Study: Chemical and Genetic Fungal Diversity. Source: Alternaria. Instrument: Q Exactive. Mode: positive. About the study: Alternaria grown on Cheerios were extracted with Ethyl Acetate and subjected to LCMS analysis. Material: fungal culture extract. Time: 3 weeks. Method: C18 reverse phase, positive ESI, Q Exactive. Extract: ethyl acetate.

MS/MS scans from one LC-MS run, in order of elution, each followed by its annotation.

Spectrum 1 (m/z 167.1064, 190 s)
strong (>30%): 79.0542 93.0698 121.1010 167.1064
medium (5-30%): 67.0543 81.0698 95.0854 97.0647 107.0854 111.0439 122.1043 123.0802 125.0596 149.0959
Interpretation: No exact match. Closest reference: FA 9:2 ([M+H]+ 155.1067), shifted by +12.0000 (+C). 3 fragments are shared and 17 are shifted. That gives C10H14O2 ([M+H]+). The formula is firmer than the structure.
Assigned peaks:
  m/z 67.0543 C5H7+ loss of C5H8O2
  m/z 79.0542 C6H7+ loss of C4H8O2
  m/z 81.0698 C6H9+ loss of C4H6O2
  m/z 93.0698 C7H9+ loss of C3H6O2
  m/z 95.0854 C7H11+ loss of C3H4O2
  m/z 97.0647 C6H9O+ loss of C4H6O
  m/z 107.0854 C8H11+ loss of C2H4O2
  m/z 111.0439 C6H7O2+ loss of C4H8
  m/z 121.1010 C9H13+ loss of CH2O2
  m/z 123.0802 C8H11O+ loss of C2H4O
  m/z 125.0596 C7H9O2+ loss of C3H6
  m/z 149.0959 C10H13O+ loss of H2O
  m/z 167.1064 precursor

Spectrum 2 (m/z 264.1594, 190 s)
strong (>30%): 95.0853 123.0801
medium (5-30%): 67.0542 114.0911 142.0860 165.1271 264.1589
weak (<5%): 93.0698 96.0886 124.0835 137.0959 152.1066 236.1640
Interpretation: The ion is C15H22NO3+.
Assigned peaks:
  m/z 67.0542 C5H7+ loss of C10H15NO3
  m/z 95.0853 C7H11+ loss of C8H11NO3
  m/z 114.0911 C6H12NO+ loss of C9H10O2
  m/z 123.0801 C8H11O+ loss of C7H11NO2
  m/z 142.0860 C7H12NO2+ loss of C8H10O
  m/z 165.1271 C11H17O+ loss of C4H5NO2
  m/z 236.1640 C14H22NO2+ loss of CO
  m/z 264.1589 precursor

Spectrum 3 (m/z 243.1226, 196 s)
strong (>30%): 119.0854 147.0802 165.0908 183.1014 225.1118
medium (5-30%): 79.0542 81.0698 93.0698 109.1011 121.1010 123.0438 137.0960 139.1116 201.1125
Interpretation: Likely formula C12H18O5 ([M+H]+, ion C12H19O5+).
Assigned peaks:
  m/z 79.0542 C6H7+ loss of C6H12O5
  m/z 81.0698 C6H9+ loss of C6H10O5
  m/z 93.0698 C7H9+ loss of C5H10O5
  m/z 109.1011 C8H13+ loss of C4H6O5
  m/z 119.0854 C9H11+ loss of C3H8O5
  m/z 121.1010 C9H13+ loss of C3H6O5
  m/z 123.0438 C7H7O2+ loss of C5H12O3
  m/z 137.0960 C9H13O+ loss of C3H6O4
  m/z 139.1116 C9H15O+ loss of C3H4O4
  m/z 147.0802 C10H11O+ loss of C2H8O4
  m/z 165.0908 C10H13O2+ loss of C2H6O3
  m/z 183.1014 C10H15O3+ loss of C2H4O2
  m/z 201.1125 C10H17O4+ loss of C2H2O
  m/z 225.1118 C12H17O4+ loss of H2O

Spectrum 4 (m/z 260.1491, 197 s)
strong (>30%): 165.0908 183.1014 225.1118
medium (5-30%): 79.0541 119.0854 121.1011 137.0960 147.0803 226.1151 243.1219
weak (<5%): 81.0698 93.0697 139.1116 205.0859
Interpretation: Likely formula C12H18O5 ([M+NH4]+, ion C12H22NO5+). Class: Prenol lipids.
Assigned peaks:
  m/z 79.0541 C6H7+ loss of C6H15NO5
  m/z 81.0698 C6H9+ loss of C6H13NO5
  m/z 93.0697 C7H9+ loss of C5H13NO5
  m/z 119.0854 C9H11+ loss of C3H11NO5
  m/z 121.1011 C9H13+ loss of C3H9NO5
  m/z 137.0960 C9H13O+ loss of C3H9NO4
  m/z 139.1116 C9H15O+ loss of C3H7NO4
  m/z 147.0803 C10H11O+ loss of C2H11NO4
  m/z 165.0908 C10H13O2+ loss of C2H9NO3
  m/z 183.1014 C10H15O3+ loss of C2H7NO2
  m/z 225.1118 C12H17O4+ loss of H2O + NH3
  m/z 243.1219 C12H19O5+ loss of NH3

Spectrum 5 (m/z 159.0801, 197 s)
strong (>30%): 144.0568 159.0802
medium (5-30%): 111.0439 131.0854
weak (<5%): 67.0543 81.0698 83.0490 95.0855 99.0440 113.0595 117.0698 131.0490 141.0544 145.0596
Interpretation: Likely formula C11H10O ([M+H]+, ion C11H11O+).
Ranked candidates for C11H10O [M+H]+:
  0.07 2-methoxynaphthalene, COc1ccc2ccccc2c1
  0.07 1-methoxynaphthalene, COc1cccc2ccccc12
  0.86 something else
Assigned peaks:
  m/z 131.0854 C10H11+ loss of CO
  m/z 144.0568 C10H8O+•
  m/z 159.0802 precursor

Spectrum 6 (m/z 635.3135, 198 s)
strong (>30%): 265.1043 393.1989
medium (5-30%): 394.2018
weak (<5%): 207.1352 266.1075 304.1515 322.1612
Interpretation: Not annotated.

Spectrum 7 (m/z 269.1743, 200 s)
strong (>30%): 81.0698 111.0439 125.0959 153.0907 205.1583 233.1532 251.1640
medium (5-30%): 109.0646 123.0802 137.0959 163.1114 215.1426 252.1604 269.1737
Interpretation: The ion is C15H25O4+.
Assigned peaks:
  m/z 81.0698 C6H9+ loss of C9H16O4
  m/z 109.0646 C7H9O+ loss of C8H16O3
  m/z 111.0439 C6H7O2+ loss of C9H18O2
  m/z 123.0802 C8H11O+ loss of C7H14O3
  m/z 125.0959 C8H13O+ loss of C7H12O3
  m/z 137.0959 C9H13O+ loss of C6H12O3
  m/z 153.0907 C9H13O2+ loss of C6H12O2
  m/z 163.1114 C11H15O+ loss of C4H10O3
  m/z 205.1583 C14H21O+ loss of CH2O2 + H2O
  m/z 215.1426 C15H19O+ loss of 3 H2O
  m/z 233.1532 C15H21O2+ loss of 2 H2O
  m/z 251.1640 C15H23O3+ loss of H2O
  m/z 269.1737 precursor

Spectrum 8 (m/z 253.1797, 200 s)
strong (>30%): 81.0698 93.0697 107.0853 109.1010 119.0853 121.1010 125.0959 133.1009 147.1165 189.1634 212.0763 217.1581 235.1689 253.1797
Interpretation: The ion is C15H25O3+.
Assigned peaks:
  m/z 81.0698 C6H9+ loss of C9H16O3
  m/z 93.0697 C7H9+ loss of C8H16O3
  m/z 107.0853 C8H11+ loss of C7H14O3
  m/z 109.1010 C8H13+ loss of C7H12O3
  m/z 119.0853 C9H11+ loss of C6H14O3
  m/z 121.1010 C9H13+ loss of C6H12O3
  m/z 125.0959 C8H13O+ loss of C7H12O2
  m/z 133.1009 C10H13+ loss of C5H12O3
  m/z 147.1165 C11H15+ loss of C4H10O3
  m/z 189.1634 C14H21+ loss of CH2O2 + H2O
  m/z 217.1581 C15H21O+ loss of 2 H2O
  m/z 235.1689 C15H23O2+ loss of H2O
  m/z 253.1797 precursor

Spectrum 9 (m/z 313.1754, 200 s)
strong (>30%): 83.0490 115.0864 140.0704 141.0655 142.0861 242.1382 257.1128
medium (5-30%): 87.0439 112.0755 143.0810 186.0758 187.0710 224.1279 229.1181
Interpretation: The ion is C15H25N2O5+. Another ion of the same compound would help confirm this.
Assigned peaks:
  m/z 83.0490 C5H7O+
  m/z 87.0439 C4H7O2+
  m/z 112.0755 C6H10NO+
  m/z 115.0864 C5H11N2O+ loss of C10H14O4
  m/z 140.0704 C7H10NO2+ loss of C8H15NO3
  m/z 141.0655 C6H9N2O2+ loss of C9H16O3
  m/z 142.0861 C7H12NO2+ loss of C8H13NO3
  m/z 143.0810 C6H11N2O2+ loss of C9H14O3
  m/z 186.0758 C8H12NO4+ loss of C7H13NO
  m/z 187.0710 C7H11N2O4+ loss of C8H14O
  m/z 224.1279 C12H18NO3+ loss of C3H7NO2
  m/z 229.1181 C10H17N2O4+ loss of C5H8O
  m/z 242.1382 C12H20NO4+ loss of C3H5NO
  m/z 257.1128 C11H17N2O5+ loss of C4H8

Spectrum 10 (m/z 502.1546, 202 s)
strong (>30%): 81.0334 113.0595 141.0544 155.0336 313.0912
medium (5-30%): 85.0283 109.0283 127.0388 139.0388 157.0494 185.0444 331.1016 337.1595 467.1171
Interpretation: Ion formula probably C21H28NO13+.
Assigned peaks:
  m/z 81.0334 C5H5O+
  m/z 85.0283 C4H5O2+
  m/z 109.0283 C6H5O2+
  m/z 113.0595 C6H9O2+
  m/z 127.0388 C6H7O3+
  m/z 139.0388 C7H7O3+
  m/z 141.0544 C7H9O3+
  m/z 155.0336 C7H7O4+
  m/z 157.0494 C7H9O4+
  m/z 185.0444 C8H9O5+
  m/z 313.0912 C14H17O8+ loss of C7H11NO5
  m/z 331.1016 C14H19O9+ loss of C7H9NO4
  m/z 467.1171 C21H23O12+ loss of H2O + NH3

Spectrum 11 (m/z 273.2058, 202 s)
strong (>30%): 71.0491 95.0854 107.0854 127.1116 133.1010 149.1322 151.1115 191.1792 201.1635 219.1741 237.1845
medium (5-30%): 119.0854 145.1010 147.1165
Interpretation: Likely formula C15H28O4 ([M+H]+, ion C15H29O4+).
Assigned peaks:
  m/z 71.0491 C4H7O+
  m/z 95.0854 C7H11+ loss of C8H18O4
  m/z 107.0854 C8H11+ loss of C7H18O4
  m/z 119.0854 C9H11+ loss of C6H18O4
  m/z 127.1116 C8H15O+ loss of C7H14O3
  m/z 133.1010 C10H13+ loss of C5H16O4
  m/z 145.1010 C11H13+ loss of C4H16O4
  m/z 147.1165 C11H15+ loss of C4H14O4
  m/z 149.1322 C11H17+ loss of C4H12O4
  m/z 191.1792 C14H23+ loss of CH6O4
  m/z 201.1635 C15H21+ loss of H8O4
  m/z 219.1741 C15H23O+ loss of 3 H2O
  m/z 237.1845 C15H25O2+ loss of 2 H2O

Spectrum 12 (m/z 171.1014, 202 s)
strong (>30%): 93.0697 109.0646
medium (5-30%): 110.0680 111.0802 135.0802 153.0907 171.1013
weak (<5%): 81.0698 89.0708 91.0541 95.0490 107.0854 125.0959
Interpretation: Level 3: related to the [M+H]+ ion of a known compound, CC=CC(CC(=O)O)CC(=O)O, with +CH2 -O (-1.9793 Da). 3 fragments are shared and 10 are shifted. Ion C9H15O3+, neutral C9H14O3. The formula is firmer than the structure.
Assigned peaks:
  m/z 81.0698 C6H9+ loss of C3H6O3
  m/z 91.0541 C7H7+ loss of C2H8O3
  m/z 93.0697 C7H9+ loss of C2H6O3
  m/z 95.0490 C6H7O+ loss of C3H8O2
  m/z 107.0854 C8H11+ loss of CH2O2 + H2O
  m/z 109.0646 C7H9O+ loss of C2H6O2
  m/z 111.0802 C7H11O+ loss of C2H4O2
  m/z 125.0959 C8H13O+ loss of CH2O2
  m/z 135.0802 C9H11O+ loss of 2 H2O
  m/z 153.0907 C9H13O2+ loss of H2O
  m/z 171.1013 precursor

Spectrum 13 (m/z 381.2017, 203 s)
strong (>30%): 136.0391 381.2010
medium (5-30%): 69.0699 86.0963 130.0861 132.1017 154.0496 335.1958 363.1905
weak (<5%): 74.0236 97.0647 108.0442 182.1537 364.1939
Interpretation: Best formula C19H28N2O6 as [M+H]+; not identified further.
Assigned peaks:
  m/z 69.0699 C5H9+
  m/z 74.0236 C2H4NO2+
  m/z 86.0963 C5H12N+
  m/z 97.0647 C6H9O+
  m/z 108.0442 C6H6NO+
  m/z 130.0861 C6H12NO2+
  m/z 132.1017 C6H14NO2+
  m/z 136.0391 C7H6NO2+
  m/z 154.0496 C7H8NO3+
  m/z 182.1537 C11H20NO+ loss of C8H9NO5
  m/z 335.1958 C18H27N2O4+ loss of CH2O2
  m/z 363.1905 C19H27N2O5+ loss of H2O
  m/z 381.2010 precursor

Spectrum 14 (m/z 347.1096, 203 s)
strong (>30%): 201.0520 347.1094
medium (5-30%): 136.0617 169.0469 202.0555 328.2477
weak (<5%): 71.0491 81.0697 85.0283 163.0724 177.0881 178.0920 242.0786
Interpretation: Likely formula C16H20O7 ([M+Na]+, ion C16H20NaO7+).
Assigned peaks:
  m/z 169.0469 C6H10NaO4+ loss of C10H10O3
  m/z 201.0520 C10H10NaO3+ loss of C6H10O4
  m/z 347.1094 precursor

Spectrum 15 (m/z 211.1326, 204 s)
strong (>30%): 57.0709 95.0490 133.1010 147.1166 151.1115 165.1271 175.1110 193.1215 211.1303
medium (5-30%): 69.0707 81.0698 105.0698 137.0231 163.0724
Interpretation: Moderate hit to Jasmonic acid, CCC=CCC1C(=O)CCC1CC(=O)O; C12H18O3 as [M+H]+. The formula is firmer than the structure.
Assigned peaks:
  m/z 69.0707 C5H9+ loss of C7H10O3
  m/z 81.0698 C6H9+ loss of C6H10O3
  m/z 95.0490 C6H7O+ loss of C6H12O2
  m/z 105.0698 C8H9+ loss of C4H10O3
  m/z 133.1010 C10H13+ loss of C2H6O3
  m/z 147.1166 C11H15+ loss of CH2O2 + H2O
  m/z 151.1115 C10H15O+ loss of C2H4O2
  m/z 165.1271 C11H17O+ loss of CH2O2
  m/z 175.1110 C12H15O+ loss of 2 H2O
  m/z 193.1215 C12H17O2+ loss of H2O
  m/z 211.1303 precursor

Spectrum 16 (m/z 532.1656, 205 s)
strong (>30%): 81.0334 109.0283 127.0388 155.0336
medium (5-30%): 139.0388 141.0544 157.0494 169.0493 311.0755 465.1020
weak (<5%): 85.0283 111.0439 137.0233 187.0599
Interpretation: Likely formula C22H26O14 ([M+NH4]+, ion C22H30NO14+).
Assigned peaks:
  m/z 81.0334 C5H5O+
  m/z 85.0283 C4H5O2+
  m/z 109.0283 C6H5O2+
  m/z 127.0388 C6H7O3+
  m/z 137.0233 C7H5O3+
  m/z 139.0388 C7H7O3+
  m/z 141.0544 C7H9O3+
  m/z 155.0336 C7H7O4+
  m/z 157.0494 C7H9O4+
  m/z 169.0493 C8H9O4+
  m/z 311.0755 C14H15O8+
  m/z 465.1020 C21H21O12+ loss of CH9NO2

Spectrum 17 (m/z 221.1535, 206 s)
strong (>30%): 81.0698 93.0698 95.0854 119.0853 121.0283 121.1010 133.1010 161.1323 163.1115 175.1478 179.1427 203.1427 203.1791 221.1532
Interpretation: The ion is C14H21O2+.
Assigned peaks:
  m/z 81.0698 C6H9+ loss of C8H12O2
  m/z 93.0698 C7H9+ loss of C7H12O2
  m/z 95.0854 C7H11+ loss of C7H10O2
  m/z 119.0853 C9H11+ loss of C5H10O2
  m/z 121.0283 C7H5O2+ loss of C7H16
  m/z 121.1010 C9H13+ loss of C5H8O2
  m/z 133.1010 C10H13+ loss of C4H8O2
  m/z 161.1323 C12H17+ loss of C2H4O2
  m/z 163.1115 C11H15O+ loss of C3H6O
  m/z 175.1478 C13H19+ loss of CH2O2
  m/z 179.1427 C12H19O+ loss of C2H2O
  m/z 203.1427 C14H19O+ loss of H2O
  m/z 221.1532 precursor

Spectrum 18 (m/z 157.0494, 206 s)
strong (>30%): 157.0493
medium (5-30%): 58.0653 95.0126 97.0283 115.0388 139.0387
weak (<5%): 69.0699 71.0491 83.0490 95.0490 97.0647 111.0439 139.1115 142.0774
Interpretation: The ion is C7H9O4+.
Assigned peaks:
  m/z 69.0699 C5H9+ loss of C2O4
  m/z 71.0491 C4H7O+ loss of C3H2O3
  m/z 83.0490 C5H7O+ loss of C2H2O3
  m/z 95.0126 C5H3O2+ loss of C2H6O2
  m/z 95.0490 C6H7O+ loss of CH2O3
  m/z 97.0283 C5H5O2+ loss of C2H4O2
  m/z 111.0439 C6H7O2+ loss of CH2O2
  m/z 115.0388 C5H7O3+ loss of C2H2O
  m/z 139.0387 C7H7O3+ loss of H2O
  m/z 157.0493 precursor

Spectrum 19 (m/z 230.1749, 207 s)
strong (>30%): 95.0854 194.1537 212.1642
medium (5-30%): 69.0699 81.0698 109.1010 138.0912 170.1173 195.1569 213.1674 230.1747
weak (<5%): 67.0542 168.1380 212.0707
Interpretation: Likely formula C12H23NO3 ([M+H]+, ion C12H24NO3+).
Assigned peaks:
  m/z 69.0699 C5H9+ loss of C7H15NO3
  m/z 81.0698 C6H9+ loss of C6H15NO3
  m/z 95.0854 C7H11+ loss of C5H13NO3
  m/z 109.1010 C8H13+ loss of C4H11NO3
  m/z 170.1173 C9H16NO2+ loss of C3H8O
  m/z 194.1537 C12H20NO+ loss of 2 H2O
  m/z 212.1642 C12H22NO2+ loss of H2O
  m/z 230.1747 precursor

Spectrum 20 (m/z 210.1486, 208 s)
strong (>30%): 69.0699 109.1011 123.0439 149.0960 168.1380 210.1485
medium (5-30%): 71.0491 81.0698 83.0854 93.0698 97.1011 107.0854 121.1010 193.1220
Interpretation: The ion is C12H20NO2+.
Assigned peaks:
  m/z 69.0699 C5H9+ loss of C7H11NO2
  m/z 71.0491 C4H7O+ loss of C8H13NO
  m/z 81.0698 C6H9+ loss of C6H11NO2
  m/z 83.0854 C6H11+ loss of C6H9NO2
  m/z 93.0698 C7H9+ loss of C5H11NO2
  m/z 97.1011 C7H13+ loss of C5H7NO2
  m/z 107.0854 C8H11+ loss of C4H9NO2
  m/z 109.1011 C8H13+ loss of C4H7NO2
  m/z 121.1010 C9H13+ loss of C3H7NO2
  m/z 123.0439 C7H7O2+ loss of C5H13N
  m/z 149.0960 C10H13O+ loss of C2H7NO
  m/z 168.1380 C10H18NO+ loss of C2H2O
  m/z 193.1220 C12H17O2+ loss of NH3
  m/z 210.1485 precursor

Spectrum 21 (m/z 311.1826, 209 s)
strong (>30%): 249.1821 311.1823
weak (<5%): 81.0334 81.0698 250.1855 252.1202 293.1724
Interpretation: Likely formula C15H28O5 ([M+Na]+, ion C15H28NaO5+).
Ranked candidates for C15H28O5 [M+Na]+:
  0.18 3-hydroxypentadecanedioic acid, O=C(O)CCCCCCCCCCCC(O)CC(=O)O
  0.82 something else
Assigned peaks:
  m/z 249.1821 C14H26NaO2+ loss of CH2O3
  m/z 293.1724 C15H26NaO4+ loss of H2O
  m/z 311.1823 precursor

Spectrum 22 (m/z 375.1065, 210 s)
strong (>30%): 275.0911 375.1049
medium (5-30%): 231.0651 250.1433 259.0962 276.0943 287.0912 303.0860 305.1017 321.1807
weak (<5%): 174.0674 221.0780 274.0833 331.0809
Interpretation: Not annotated.

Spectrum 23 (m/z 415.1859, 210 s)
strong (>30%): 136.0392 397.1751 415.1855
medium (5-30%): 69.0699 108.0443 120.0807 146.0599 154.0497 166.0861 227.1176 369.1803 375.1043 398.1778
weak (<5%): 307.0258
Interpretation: Ion formula probably C22H27N2O6+.
Assigned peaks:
  m/z 69.0699 C5H9+
  m/z 108.0443 C6H6NO+
  m/z 120.0807 C8H10N+
  m/z 136.0392 C7H6NO2+
  m/z 146.0599 C9H8NO+
  m/z 154.0497 C7H8NO3+
  m/z 166.0861 C9H12NO2+
  m/z 227.1176 C14H15N2O+ loss of C8H12O5
  m/z 369.1803 C21H25N2O4+ loss of CH2O2
  m/z 397.1751 C22H25N2O5+ loss of H2O
  m/z 415.1855 precursor

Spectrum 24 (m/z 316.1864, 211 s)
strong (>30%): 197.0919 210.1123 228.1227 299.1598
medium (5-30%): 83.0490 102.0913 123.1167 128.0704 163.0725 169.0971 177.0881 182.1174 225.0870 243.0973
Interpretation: Ion formula probably C14H26N3O5+.
Assigned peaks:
  m/z 83.0490 C5H7O+
  m/z 102.0913 C5H12NO+
  m/z 123.1167 C9H15+ loss of C5H11N3O5
  m/z 128.0704 C6H10NO2+ loss of C8H16N2O3
  m/z 169.0971 C8H13N2O2+ loss of C6H13NO3
  m/z 182.1174 C10H16NO2+ loss of C4H10N2O3
  m/z 197.0919 C9H13N2O3+ loss of C5H13NO2
  m/z 210.1123 C11H16NO3+ loss of C3H10N2O2
  m/z 228.1227 C11H18NO4+ loss of C3H8N2O
  m/z 243.0973 C10H15N2O5+ loss of C4H11N
  m/z 299.1598 C14H23N2O5+ loss of NH3

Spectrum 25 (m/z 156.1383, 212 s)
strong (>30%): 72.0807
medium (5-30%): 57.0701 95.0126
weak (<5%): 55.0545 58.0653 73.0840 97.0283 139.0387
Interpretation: The ion is C9H18NO+.
Ranked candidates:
  0.22 Imagabalin, CCCC(C)CC(N)CC(=O)O as [M+H-H2O]+
  0.09 5-amino-2,6-dimethylhept-2-en-4-one, CC(C)=CC(=O)C(N)C(C)C as [M+H]+
  0.04 5-amino-2-methyloct-2-en-4-one, CCCC(N)C(=O)C=C(C)C as [M+H]+
  0.65 something else
Assigned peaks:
  m/z 57.0701 C4H9+ loss of C5H9NO
  m/z 72.0807 C4H10N+ loss of C5H8O

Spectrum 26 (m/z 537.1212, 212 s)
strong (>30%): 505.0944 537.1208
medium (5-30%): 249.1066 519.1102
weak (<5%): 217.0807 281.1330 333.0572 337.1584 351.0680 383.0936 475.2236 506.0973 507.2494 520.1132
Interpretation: Likely formula C22H26O14 ([M+Na]+, ion C22H26NaO14+).
Assigned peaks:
  m/z 333.0572 C14H14NaO8+
  m/z 351.0680 C14H16NaO9+ loss of C8H10O5
  m/z 505.0944 C21H22NaO13+ loss of CH4O
  m/z 519.1102 C22H24NaO13+ loss of H2O
  m/z 537.1208 precursor

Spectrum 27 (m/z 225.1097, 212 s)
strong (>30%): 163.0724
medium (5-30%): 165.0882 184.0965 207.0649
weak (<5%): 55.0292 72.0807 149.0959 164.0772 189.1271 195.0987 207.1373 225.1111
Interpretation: No confident match or formula.

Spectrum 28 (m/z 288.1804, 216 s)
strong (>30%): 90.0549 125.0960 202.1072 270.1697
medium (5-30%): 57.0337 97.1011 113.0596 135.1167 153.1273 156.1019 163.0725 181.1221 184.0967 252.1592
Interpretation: Likely formula C14H25NO5 ([M+H]+, ion C14H26NO5+). Class: Carboxylic acids and derivatives.
Assigned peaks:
  m/z 57.0337 C3H5O+
  m/z 90.0549 C3H8NO2+ loss of C11H18O3
  m/z 97.1011 C7H13+ loss of C7H13NO5
  m/z 113.0596 C6H9O2+ loss of C8H17NO3
  m/z 125.0960 C8H13O+ loss of C6H13NO4
  m/z 135.1167 C10H15+ loss of C4H11NO5
  m/z 153.1273 C10H17O+ loss of C4H9NO4
  m/z 156.1019 C8H14NO2+ loss of C6H12O3
  m/z 181.1221 C11H17O2+ loss of C3H9NO3
  m/z 184.0967 C9H14NO3+ loss of C5H12O2
  m/z 202.1072 C9H16NO4+ loss of C5H10O
  m/z 252.1592 C14H22NO3+ loss of 2 H2O
  m/z 270.1697 C14H24NO4+ loss of H2O

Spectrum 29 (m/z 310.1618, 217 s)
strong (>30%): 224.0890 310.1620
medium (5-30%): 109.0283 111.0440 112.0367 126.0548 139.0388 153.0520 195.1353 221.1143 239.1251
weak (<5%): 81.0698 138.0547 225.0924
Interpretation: Likely formula C14H25NO5 ([M+Na]+, ion C14H25NNaO5+). Class: Carboxylic acids and derivatives.
Assigned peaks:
  m/z 81.0698 C6H9+
  m/z 109.0283 C6H5O2+
  m/z 111.0440 C6H7O2+ loss of C8H18NNaO3
  m/z 112.0367 C3H7NNaO2+ loss of C11H18O3
  m/z 126.0548 C6H8NO2+ loss of C8H17NaO3
  m/z 138.0547 C7H8NO2+ loss of C7H17NaO3
  m/z 139.0388 C7H7O3+ loss of C7H18NNaO2
  m/z 153.0520 C6H10NaO3+ loss of C8H15NO2
  m/z 195.1353 C10H20NaO2+ loss of C4H5NO3
  m/z 221.1143 C11H18NaO3+ loss of C3H7NO2
  m/z 224.0890 C9H15NNaO4+ loss of C5H10O
  m/z 239.1251 C11H20NaO4+ loss of C3H5NO
  m/z 310.1620 precursor

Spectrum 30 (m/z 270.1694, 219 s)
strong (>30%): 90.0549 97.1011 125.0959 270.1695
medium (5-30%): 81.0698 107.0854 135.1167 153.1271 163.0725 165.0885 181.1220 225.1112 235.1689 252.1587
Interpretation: The ion is C14H24NO4+.
Assigned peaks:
  m/z 81.0698 C6H9+ loss of C8H15NO4
  m/z 90.0549 C3H8NO2+ loss of C11H16O2
  m/z 97.1011 C7H13+ loss of C7H11NO4
  m/z 107.0854 C8H11+ loss of C6H13NO4
  m/z 125.0959 C8H13O+ loss of C6H11NO3
  m/z 135.1167 C10H15+ loss of C4H9NO4
  m/z 153.1271 C10H17O+ loss of C4H7NO3
  m/z 181.1220 C11H17O2+ loss of C3H7NO2
  m/z 225.1112 C12H17O4+ loss of C2H7N
  m/z 252.1587 C14H22NO3+ loss of H2O
  m/z 270.1695 precursor

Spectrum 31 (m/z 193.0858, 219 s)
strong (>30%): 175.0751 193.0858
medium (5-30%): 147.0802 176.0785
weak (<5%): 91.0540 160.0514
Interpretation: The ion is C11H13O3+.
Assigned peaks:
  m/z 147.0802 C10H11O+ loss of CH2O2
  m/z 175.0751 C11H11O2+ loss of H2O
  m/z 193.0858 precursor

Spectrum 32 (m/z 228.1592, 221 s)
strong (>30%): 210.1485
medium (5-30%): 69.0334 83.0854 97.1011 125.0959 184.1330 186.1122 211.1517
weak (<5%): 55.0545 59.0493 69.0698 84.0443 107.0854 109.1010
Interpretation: Likely formula C12H21NO3 ([M+H]+, ion C12H22NO3+).
Assigned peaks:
  m/z 69.0334 C4H5O+ loss of C8H17NO2
  m/z 83.0854 C6H11+ loss of C6H11NO3
  m/z 84.0443 C4H6NO+ loss of C8H16O2
  m/z 97.1011 C7H13+ loss of C5H9NO3
  m/z 109.1010 C8H13+ loss of C4H9NO3
  m/z 125.0959 C8H13O+ loss of C4H9NO2
  m/z 184.1330 C10H18NO2+ loss of C2H4O
  m/z 186.1122 C9H16NO3+ loss of C3H6
  m/z 210.1485 C12H20NO2+ loss of H2O

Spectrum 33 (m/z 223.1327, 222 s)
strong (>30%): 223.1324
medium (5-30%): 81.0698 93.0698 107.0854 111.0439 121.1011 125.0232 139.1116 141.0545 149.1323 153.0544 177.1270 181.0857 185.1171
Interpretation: The ion is C13H19O3+.
Assigned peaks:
  m/z 81.0698 C6H9+ loss of C7H10O3
  m/z 93.0698 C7H9+ loss of C6H10O3
  m/z 107.0854 C8H11+ loss of C5H8O3
  m/z 111.0439 C6H7O2+ loss of C7H12O
  m/z 121.1011 C9H13+ loss of C4H6O3
  m/z 125.0232 C6H5O3+ loss of C7H14
  m/z 139.1116 C9H15O+ loss of C4H4O2
  m/z 141.0545 C7H9O3+ loss of C6H10
  m/z 149.1323 C11H17+ loss of C2H2O3
  m/z 153.0544 C8H9O3+ loss of C5H10
  m/z 177.1270 C12H17O+ loss of CH2O2
  m/z 181.0857 C10H13O3+ loss of C3H6
  m/z 185.1171 C10H17O3+ loss of C3H2
  m/z 223.1324 precursor
